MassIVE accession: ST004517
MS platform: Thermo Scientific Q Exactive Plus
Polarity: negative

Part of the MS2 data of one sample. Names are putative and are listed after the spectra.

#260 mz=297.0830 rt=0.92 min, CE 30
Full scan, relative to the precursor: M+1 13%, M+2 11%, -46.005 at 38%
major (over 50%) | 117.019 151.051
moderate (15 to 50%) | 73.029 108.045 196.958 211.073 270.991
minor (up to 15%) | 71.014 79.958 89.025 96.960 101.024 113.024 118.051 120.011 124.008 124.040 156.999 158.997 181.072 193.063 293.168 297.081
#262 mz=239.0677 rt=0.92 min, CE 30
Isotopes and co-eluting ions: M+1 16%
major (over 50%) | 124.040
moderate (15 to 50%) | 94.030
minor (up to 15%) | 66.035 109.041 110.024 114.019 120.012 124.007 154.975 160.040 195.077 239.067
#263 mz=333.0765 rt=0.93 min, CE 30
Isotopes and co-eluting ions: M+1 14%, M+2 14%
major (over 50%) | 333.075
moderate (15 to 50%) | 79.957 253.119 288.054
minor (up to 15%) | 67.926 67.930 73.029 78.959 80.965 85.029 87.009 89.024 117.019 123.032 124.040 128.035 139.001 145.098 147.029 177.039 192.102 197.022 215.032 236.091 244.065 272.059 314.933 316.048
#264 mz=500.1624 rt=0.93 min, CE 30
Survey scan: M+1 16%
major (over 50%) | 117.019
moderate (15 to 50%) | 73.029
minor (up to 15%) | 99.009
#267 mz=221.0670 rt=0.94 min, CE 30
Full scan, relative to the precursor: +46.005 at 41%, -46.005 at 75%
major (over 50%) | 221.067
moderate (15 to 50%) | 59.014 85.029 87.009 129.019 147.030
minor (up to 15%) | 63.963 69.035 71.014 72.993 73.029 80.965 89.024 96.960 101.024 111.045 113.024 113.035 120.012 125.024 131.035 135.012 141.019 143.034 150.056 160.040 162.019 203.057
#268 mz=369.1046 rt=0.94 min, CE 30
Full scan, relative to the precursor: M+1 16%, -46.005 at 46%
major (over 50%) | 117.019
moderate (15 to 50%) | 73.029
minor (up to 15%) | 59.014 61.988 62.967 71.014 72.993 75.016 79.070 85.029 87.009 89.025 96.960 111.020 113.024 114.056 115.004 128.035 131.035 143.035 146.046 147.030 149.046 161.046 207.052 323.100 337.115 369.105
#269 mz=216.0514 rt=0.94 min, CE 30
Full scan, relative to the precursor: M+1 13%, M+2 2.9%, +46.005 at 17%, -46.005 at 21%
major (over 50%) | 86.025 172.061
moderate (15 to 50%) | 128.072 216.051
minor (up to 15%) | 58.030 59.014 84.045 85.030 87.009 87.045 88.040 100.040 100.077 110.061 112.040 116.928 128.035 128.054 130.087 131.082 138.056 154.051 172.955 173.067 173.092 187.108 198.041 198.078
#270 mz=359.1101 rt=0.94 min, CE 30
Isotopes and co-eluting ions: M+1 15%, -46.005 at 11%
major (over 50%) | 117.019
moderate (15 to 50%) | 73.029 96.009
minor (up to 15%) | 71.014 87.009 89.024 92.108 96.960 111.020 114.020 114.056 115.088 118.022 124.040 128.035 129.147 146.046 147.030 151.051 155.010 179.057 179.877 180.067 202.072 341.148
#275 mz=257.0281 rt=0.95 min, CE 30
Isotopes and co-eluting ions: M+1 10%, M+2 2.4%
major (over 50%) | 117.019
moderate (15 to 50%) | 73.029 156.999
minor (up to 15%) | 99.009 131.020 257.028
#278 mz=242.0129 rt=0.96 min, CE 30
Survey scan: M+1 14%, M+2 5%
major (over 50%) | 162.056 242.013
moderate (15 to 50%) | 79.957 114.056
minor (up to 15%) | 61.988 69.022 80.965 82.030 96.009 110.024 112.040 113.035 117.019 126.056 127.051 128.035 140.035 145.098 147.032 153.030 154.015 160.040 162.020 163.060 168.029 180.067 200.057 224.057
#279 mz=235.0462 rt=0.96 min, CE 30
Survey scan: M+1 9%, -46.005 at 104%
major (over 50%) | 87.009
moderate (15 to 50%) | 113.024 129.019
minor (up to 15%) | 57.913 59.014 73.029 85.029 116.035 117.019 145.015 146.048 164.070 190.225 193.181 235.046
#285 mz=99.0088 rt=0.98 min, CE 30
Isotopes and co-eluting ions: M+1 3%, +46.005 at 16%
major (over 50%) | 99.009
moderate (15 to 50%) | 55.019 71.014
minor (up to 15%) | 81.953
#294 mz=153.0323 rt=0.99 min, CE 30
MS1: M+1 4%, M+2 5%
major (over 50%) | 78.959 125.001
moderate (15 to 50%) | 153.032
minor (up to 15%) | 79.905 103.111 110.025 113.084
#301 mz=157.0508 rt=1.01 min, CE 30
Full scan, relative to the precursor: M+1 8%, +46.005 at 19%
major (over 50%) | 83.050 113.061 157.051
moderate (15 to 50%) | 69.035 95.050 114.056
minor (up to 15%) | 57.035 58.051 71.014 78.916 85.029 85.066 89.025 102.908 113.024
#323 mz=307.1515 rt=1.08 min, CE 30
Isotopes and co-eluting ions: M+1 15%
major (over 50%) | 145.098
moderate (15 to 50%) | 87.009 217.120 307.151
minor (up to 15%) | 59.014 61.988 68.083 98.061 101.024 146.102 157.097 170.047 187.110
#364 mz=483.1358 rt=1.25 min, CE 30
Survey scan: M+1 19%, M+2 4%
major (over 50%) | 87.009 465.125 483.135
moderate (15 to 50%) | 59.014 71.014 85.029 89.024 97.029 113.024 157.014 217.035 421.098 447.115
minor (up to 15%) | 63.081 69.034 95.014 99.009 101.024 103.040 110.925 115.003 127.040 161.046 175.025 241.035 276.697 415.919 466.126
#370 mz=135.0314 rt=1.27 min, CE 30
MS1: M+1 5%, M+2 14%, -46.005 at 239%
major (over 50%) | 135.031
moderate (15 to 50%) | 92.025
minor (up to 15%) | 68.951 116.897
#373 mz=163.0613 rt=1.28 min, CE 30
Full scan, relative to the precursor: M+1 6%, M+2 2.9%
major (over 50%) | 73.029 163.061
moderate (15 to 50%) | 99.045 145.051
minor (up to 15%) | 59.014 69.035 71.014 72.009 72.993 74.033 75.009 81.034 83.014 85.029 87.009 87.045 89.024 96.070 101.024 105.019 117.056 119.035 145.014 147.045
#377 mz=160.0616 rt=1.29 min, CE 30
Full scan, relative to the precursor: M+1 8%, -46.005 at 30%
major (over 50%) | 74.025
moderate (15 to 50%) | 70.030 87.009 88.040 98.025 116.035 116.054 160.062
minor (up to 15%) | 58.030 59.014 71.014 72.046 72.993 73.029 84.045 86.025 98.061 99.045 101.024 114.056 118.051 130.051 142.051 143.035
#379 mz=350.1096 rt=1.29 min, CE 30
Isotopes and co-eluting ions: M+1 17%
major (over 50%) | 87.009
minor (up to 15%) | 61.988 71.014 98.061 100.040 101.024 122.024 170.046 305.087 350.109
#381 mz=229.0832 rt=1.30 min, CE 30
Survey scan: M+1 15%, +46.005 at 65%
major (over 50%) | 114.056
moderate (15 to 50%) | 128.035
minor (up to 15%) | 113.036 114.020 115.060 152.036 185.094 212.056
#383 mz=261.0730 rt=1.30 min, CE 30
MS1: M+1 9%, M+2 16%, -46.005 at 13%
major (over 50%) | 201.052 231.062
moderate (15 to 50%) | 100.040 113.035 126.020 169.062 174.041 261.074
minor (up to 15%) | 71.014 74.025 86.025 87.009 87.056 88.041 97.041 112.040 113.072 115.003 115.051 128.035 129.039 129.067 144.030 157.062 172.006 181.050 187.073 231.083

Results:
260 (297.0830): The ion is C10H17O10-. Another ion of the same compound would help confirm this.
Peaks: 71.014 = C3H3O2-; 73.029 = C3H5O2-; 89.025 = C3H5O3-; 101.024 = C4H5O3-; 113.024 = C5H5O3-; 117.019 = C4H5O4-; 156.999 = C2H5O8-; 181.072 = C6H13O6-; 196.958 = C3HO10-; 297.081 = precursor
262 (239.0677): C10H11N2O5-; most likely C10H12N2O5 as [M-H]-. No structure assigned. Class: Carboxylic acids and derivatives.
Peaks: 94.030 = C5H4NO-; 109.041 = C5H5N2O-; 110.024 = C5H4NO2-; 114.019 = C4H4NO3-; 124.040 = C6H6NO2-; 239.067 = precursor
263 (333.0765): C12H17N2O7S-; most likely C12H18N2O7S as [M-H]-. No structure assigned.
Peaks: 73.029 = C3H5O2-; 80.965 = HO3S-; 85.029 = C4H5O2-; 87.009 = C3H3O3-; 89.024 = C3H5O3-; 117.019 = C4H5O4-; 124.040 = C6H6NO2-; 128.035 = C5H6NO3-; 145.098 = C6H13N2O2-; 147.029 = C5H7O5-; 192.102 = C11H14NO2-; 244.065 = C10H14NO4S- (C2H3NO3 lost); 253.119 = C12H17N2O4- (SO3 lost); 272.059 = C11H14NO5S- (CH3NO2 lost); 288.054 = C11H14NO6S- (CH3NO lost); 333.075 = precursor
264 (500.1624): The ion is C18H30NO15-.
Peaks: 73.029 = C3H5O2-; 117.019 = C4H5O4-
267 (221.0670): The ion is C8H13O7-.
Peaks: 59.014 = C2H3O2-; 69.035 = C4H5O-; 71.014 = C3H3O2-; 72.993 = C2HO3-; 73.029 = C3H5O2-; 85.029 = C4H5O2-; 87.009 = C3H3O3-; 89.024 = C3H5O3-; 101.024 = C4H5O3-; 111.045 = C6H7O2-; 113.024 = C5H5O3-; 125.024 = C6H5O3- (C2H8O4 lost); 129.019 = C5H5O4- (C3H8O3 lost); 131.035 = C5H7O4- (C3H6O3 lost); 141.019 = C6H5O4- (C2H8O3 lost); 143.034 = C6H7O4- (C2H6O3 lost); 147.030 = C5H7O5- (C3H6O2 lost); 221.067 = precursor
268 (369.1046): The ion is C13H21O12-. Another ion of the same compound would help confirm this.
Peaks: 59.014 = C2H3O2-; 71.014 = C3H3O2-; 72.993 = C2HO3-; 73.029 = C3H5O2-; 87.009 = C3H3O3-; 113.024 = C5H5O3-; 115.004 = C4H3O4-; 117.019 = C4H5O4-; 143.035 = C6H7O4-; 147.030 = C5H7O5-; 149.046 = C5H9O5-; 369.105 = precursor
269 (216.0514): The ion is C8H10NO6-. Class: Carboxylic acids and derivatives.
Peaks: 84.045 = C4H6NO-; 86.025 = C3H4NO2-; 87.009 = C3H3O3-; 88.040 = C3H6NO2-; 100.077 = C5H10NO-; 110.061 = C6H8NO-; 112.040 = C5H6NO2-; 128.035 = C5H6NO3- (C3H4O3 lost); 128.072 = C6H10NO2- (C2O4 lost); 138.056 = C7H8NO2- (CH2O4 lost); 154.051 = C7H8NO3- (CH2O3 lost); 172.061 = C7H10NO4- (CO2 lost); 198.041 = C8H8NO5- (H2O lost); 216.051 = precursor
270 (359.1101): Ion formula probably C14H19N2O9-. Another ion of the same compound would help confirm this.
Peaks: 71.014 = C3H3O2-; 73.029 = C3H5O2-; 87.009 = C3H3O3-; 89.024 = C3H5O3-; 96.009 = C4H2NO2-; 111.020 = C4H3N2O2-; 114.020 = C4H4NO3-; 114.056 = C5H8NO2-; 115.088 = C5H11N2O-; 117.019 = C4H5O4-; 124.040 = C6H6NO2-; 128.035 = C5H6NO3-; 146.046 = C5H8NO4-; 147.030 = C5H7O5-; 151.051 = C7H7N2O2-; 155.010 = C5H3N2O4-; 180.067 = C9H10NO3-; 202.072 = C8H12NO5-
275 (257.0281): C8H10NaO8-; most likely C8H12O8 as [M+Na-2H]-. No structure assigned. Another ion of the same compound would help confirm this.
Peaks: 73.029 = C3H5O2-; 117.019 = C4H5O4-; 156.999 = C2H5O8-; 257.028 = precursor
278 (242.0129): The ion is C9H8NO5S-. Class: Organic sulfuric acids and derivatives.
Peaks: 80.965 = HO3S-; 110.024 = C5H4NO2-; 126.056 = C6H8NO2-; 128.035 = C5H6NO3-; 162.056 = C9H8NO2- (SO3 lost); 242.013 = precursor
279 (235.0462): The ion is C8H11O8-.
Peaks: 59.014 = C2H3O2-; 73.029 = C3H5O2-; 85.029 = C4H5O2-; 87.009 = C3H3O3-; 113.024 = C5H5O3-; 117.019 = C4H5O4-; 129.019 = C5H5O4-; 145.015 = C5H5O5- (C3H6O3 lost); 235.046 = precursor
285 (99.0088): C4H3O3-; most likely C4H4O3 as [M-H]-. No structure assigned.
Peaks: 55.019 = C3H3O- (CO2 lost); 71.014 = C3H3O2- (CO lost); 99.009 = precursor
Candidates for C4H4O3 [M-H]-, with the chance of each: Succinic anhydride, O=C1CCC(=O)O1 30%; Vinylglyoxylate, C=CC(=O)C(=O)O 13%; 4-oxobut-3-enoic acid, O=C=CCC(=O)O 4%; other 53%
294 (153.0323): C4H10O4P-; most likely C4H11O4P as [M-H]-. No structure assigned.
Peaks: 78.959 = O3P- (C4H10O lost); 125.001 = C2H6O4P- (C2H4 lost); 153.032 = precursor
Candidates for C4H11O4P [M-H]-, with the chance of each: Diethyl hydrogen phosphate, CCOP(=O)(O)OCC 11%; other 89%
301 (157.0508): C7H9O4-; most likely C7H10O4 as [M-H]-. No structure assigned.
Peaks: 57.035 = C3H5O-; 69.035 = C4H5O- (C3H4O3 lost); 71.014 = C3H3O2- (C4H6O2 lost); 83.050 = C5H7O- (C2H2O3 lost); 85.029 = C4H5O2- (C3H4O2 lost); 85.066 = C5H9O- (C2O3 lost); 89.025 = C3H5O3- (C4H4O lost); 95.050 = C6H7O- (CH2O3 lost); 113.024 = C5H5O3- (C2H4O lost); 113.061 = C6H9O2- (CO2 lost); 157.051 = precursor
323 (307.1515): The ion is C12H23N2O7-. Class: Carboxylic acids and derivatives.
Peaks: 87.009 = C3H3O3-; 101.024 = C4H5O3-; 145.098 = C6H13N2O2-; 217.120 = C9H17N2O4- (C3H6O3 lost); 307.151 = precursor
364 (483.1358): C18H27O15-; most likely C18H28O15 as [M-H]-. No structure assigned. Class: Organooxygen compounds.
Peaks: 59.014 = C2H3O2-; 69.034 = C4H5O-; 71.014 = C3H3O2-; 85.029 = C4H5O2-; 87.009 = C3H3O3-; 89.024 = C3H5O3-; 95.014 = C5H3O2-; 97.029 = C5H5O2-; 99.009 = C4H3O3-; 101.024 = C4H5O3-; 103.040 = C4H7O3-; 113.024 = C5H5O3-; 115.003 = C4H3O4-; 127.040 = C6H7O3-; 157.014 = C6H5O5-; 161.046 = C6H9O5-; 175.025 = C6H7O6-; 217.035 = C8H9O7-; 241.035 = C10H9O7-; 421.098 = C16H21O13- (C2H6O2 lost); 447.115 = C18H23O13- (2 H2O lost); 465.125 = C18H25O14- (H2O lost); 483.135 = precursor
370 (135.0314): The ion is C5H3N4O-.
Peaks: 92.025 = C4H2N3- (HNCO lost); 135.031 = precursor
373 (163.0613): The ion is C6H11O5-.
Peaks: 59.014 = C2H3O2-; 71.014 = C3H3O2- (C3H8O3 lost); 72.993 = C2HO3- (C4H10O2 lost); 73.029 = C3H5O2- (C3H6O3 lost); 75.009 = C2H3O3- (C4H8O2 lost); 81.034 = C5H5O- (CH6O4 lost); 83.014 = C4H3O2- (C2H8O3 lost); 87.009 = C3H3O3- (C3H8O2 lost); 87.045 = C4H7O2- (C2H4O3 lost); 89.024 = C3H5O3- (C3H6O2 lost); 99.045 = C5H7O2- (CH2O2 + H2O lost); 101.024 = C4H5O3- (C2H6O2 lost); 105.019 = C3H5O4- (C3H6O lost); 117.056 = C5H9O3- (CH2O2 lost); 119.035 = C4H7O4- (C2H4O lost); 145.051 = C6H9O4- (H2O lost); 163.061 = precursor
377 (160.0616): The ion is C6H10NO4-. Class: Carboxylic acids and derivatives.
Peaks: 58.030 = C2H4NO-; 70.030 = C3H4NO- (C3H6O3 lost); 71.014 = C3H3O2- (C3H7NO2 lost); 72.046 = C3H6NO- (C3H4O3 lost); 74.025 = C2H4NO2- (C4H6O2 lost); 84.045 = C4H6NO- (C2H4O3 lost); 87.009 = C3H3O3- (C3H7NO lost); 88.040 = C3H6NO2- (C3H4O2 lost); 98.025 = C4H4NO2- (C2H6O2 lost); 98.061 = C5H8NO- (CH2O3 lost); 99.045 = C5H7O2- (CH3NO2 lost); 114.056 = C5H8NO2- (CH2O2 lost); 116.035 = C4H6NO3- (C2H4O lost); 118.051 = C4H8NO3- (C2H2O lost); 130.051 = C5H8NO3- (CH2O lost); 160.062 = precursor
379 (350.1096): C13H20NO10-; most likely C13H21NO10 as [M-H]-. No structure assigned. Class: Organooxygen compounds.
Peaks: 87.009 = C3H3O3-; 98.061 = C5H8NO-; 170.046 = C7H8NO4-; 350.109 = precursor
Candidates for C13H21NO10 [M-H]-, with the chance of each: N-Acetyl-9-O-acetylneuraminic acid, CC(=O)NC1C(O)CC(O)(C(=O)O)OC1C(O)C(O)COC(C)=O 47%; 7-O-Acetyl-N-acetylneuraminic acid, CC(=O)NC1C(O)CC(O)(C(=O)O)OC1C(OC(C)=O)C(O)CO 10%; CC(=O)NC(C(O)CC(=O)C(=O)O)C(O)C(O)C(O)COC(C)=O 5%; CC(=O)NC1C(O)CC(O)(C(=O)O)OC1C(O)C(CO)OC(C)=O 4%; CC(=O)NC1C(OC(C)=O)CC(O)(C(=O)O)OC1C(O)C(O)CO 3%; other 31%
381 (229.0832): C9H13N2O5-; most likely C9H14N2O5 as [M-H]-. No structure assigned. Class: Carboxylic acids and derivatives.
Peaks: 114.056 = C5H8NO2-; 128.035 = C5H6NO3-
Candidates for C9H14N2O5 [M-H]-, with the chance of each: Aspartyl-proline, NC(CC(=O)O)C(=O)N1CCCC1C(=O)O 48%; other 52%
383 (261.0730): Ion formula probably C9H13N2O7-.
Peaks: 71.014 = C3H3O2-; 74.025 = C2H4NO2-; 86.025 = C3H4NO2-; 87.009 = C3H3O3-; 87.056 = C3H7N2O-; 88.041 = C3H6NO2-; 97.041 = C4H5N2O-; 100.040 = C4H6NO2-; 112.040 = C5H6NO2-; 113.035 = C4H5N2O2-; 113.072 = C5H9N2O-; 115.003 = C4H3O4-; 115.051 = C4H7N2O2-; 126.020 = C5H4NO3-; 128.035 = C5H6NO3-; 129.067 = C5H9N2O2-; 144.030 = C5H6NO4-; 157.062 = C6H9N2O3-; 169.062 = C7H9N2O3- (C2H4O4 lost); 174.041 = C6H8NO5- (C3H5NO2 lost); 187.073 = C7H11N2O4- (C2H2O3 lost); 201.052 = C7H9N2O5- (C2H4O2 lost); 231.062 = C8H11N2O6- (CH2O lost); 261.074 = precursor
